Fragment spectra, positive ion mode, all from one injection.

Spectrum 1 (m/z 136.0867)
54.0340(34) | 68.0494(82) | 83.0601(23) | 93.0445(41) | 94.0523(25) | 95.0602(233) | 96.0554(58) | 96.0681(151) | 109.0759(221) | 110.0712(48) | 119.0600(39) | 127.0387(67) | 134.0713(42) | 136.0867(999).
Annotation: Composition C7H10N3+; not identified further. Eluted at 692 s.
Peaks:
  54.0340: C3H4N+ (loss of C4H6N2)
  68.0494: C4H6N+ (loss of C3H4N2)
  83.0601: C4H7N2+ (loss of C3H3N)
  93.0445: C5H5N2+ (loss of C2H5N)
  94.0523: C5H6N2+•
  95.0602: C5H7N2+ (loss of C2H3N)
  96.0554: C4H6N3+ (loss of C3H4)
  109.0759: C6H9N2+ (loss of HCN)
  110.0712: C5H8N3+ (loss of C2H2)
  119.0600: C7H7N2+ (loss of NH3)
  136.0867: C7H10N3+ precursor

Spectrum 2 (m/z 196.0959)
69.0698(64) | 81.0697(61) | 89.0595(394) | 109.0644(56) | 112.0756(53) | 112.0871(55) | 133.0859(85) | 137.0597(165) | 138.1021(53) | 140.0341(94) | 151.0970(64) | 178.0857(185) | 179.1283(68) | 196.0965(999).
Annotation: Tentative composition C10H14NO3+. Eluted at 717 s.
Peaks:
  69.0698: C5H9+
  81.0697: C6H9+
  89.0595: C4H9O2+
  109.0644: C7H9O+ (loss of C3H5NO2)
  112.0756: C6H10NO+ (loss of C4H4O2)
  137.0597: C8H9O2+ (loss of C2H5NO)
  140.0341: C6H6NO3+ (loss of C4H8)
  178.0857: C10H12NO2+ (loss of H2O)
  196.0965: C10H14NO3+ precursor

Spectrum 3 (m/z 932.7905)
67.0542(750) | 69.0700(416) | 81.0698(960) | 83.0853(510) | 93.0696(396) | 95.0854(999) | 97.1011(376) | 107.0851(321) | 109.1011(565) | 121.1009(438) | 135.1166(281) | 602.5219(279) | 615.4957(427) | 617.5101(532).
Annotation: Tentative composition C57H106NO8+. Eluted at 714 s.
Peaks:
  67.0542: C5H7+
  69.0700: C5H9+
  81.0698: C6H9+
  83.0853: C6H11+
  93.0696: C7H9+
  95.0854: C7H11+
  97.1011: C7H13+
  107.0851: C8H11+
  109.1011: C8H13+
  121.1009: C9H13+
  135.1166: C10H15+
  615.4957: C39H67O5+

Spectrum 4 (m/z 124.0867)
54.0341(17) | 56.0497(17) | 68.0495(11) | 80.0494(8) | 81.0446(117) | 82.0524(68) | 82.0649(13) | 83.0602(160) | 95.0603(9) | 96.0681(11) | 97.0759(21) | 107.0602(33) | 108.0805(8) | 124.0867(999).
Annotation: Composition C6H10N3+; not identified further. Eluted at 695 s.
Peaks:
  54.0341: C3H4N+ (loss of C3H6N2)
  56.0497: C3H6N+ (loss of C3H4N2)
  68.0495: C4H6N+ (loss of C2H4N2)
  80.0494: C5H6N+ (loss of CH4N2)
  81.0446: C4H5N2+ (loss of C2H5N)
  82.0649: C5H8N+ (loss of CH2N2)
  83.0602: C4H7N2+ (loss of C2H3N)
  95.0603: C5H7N2+ (loss of CH3N)
  97.0759: C5H9N2+ (loss of HCN)
  107.0602: C6H7N2+ (loss of NH3)
  124.0867: C6H10N3+ precursor

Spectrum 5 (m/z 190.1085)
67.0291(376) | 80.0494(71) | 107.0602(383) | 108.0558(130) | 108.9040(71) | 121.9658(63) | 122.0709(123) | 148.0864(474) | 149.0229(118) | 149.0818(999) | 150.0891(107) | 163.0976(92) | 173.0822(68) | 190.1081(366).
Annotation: Composition C9H12N5+; not identified further. Eluted at 695 s.
Peaks:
  67.0291: C3H3N2+
  80.0494: C5H6N+
  107.0602: C6H7N2+ (loss of C3H5N3)
  108.0558: C5H6N3+ (loss of C4H6N2)
  122.0709: C6H8N3+ (loss of C3H4N2)
  148.0864: C8H10N3+ (loss of CH2N2)
  149.0818: C7H9N4+ (loss of C2H3N)
  150.0891: C7H10N4+•
  163.0976: C8H11N4+ (loss of HCN)
  173.0822: C9H9N4+ (loss of NH3)
  190.1081: C9H12N5+ precursor

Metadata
Instrument: Q Exactive
Method: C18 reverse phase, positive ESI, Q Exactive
Run type: blank
Study: Chemical and Genetic Fungal Diversity
Keywords: LCMS, ALTERNARIA
Repository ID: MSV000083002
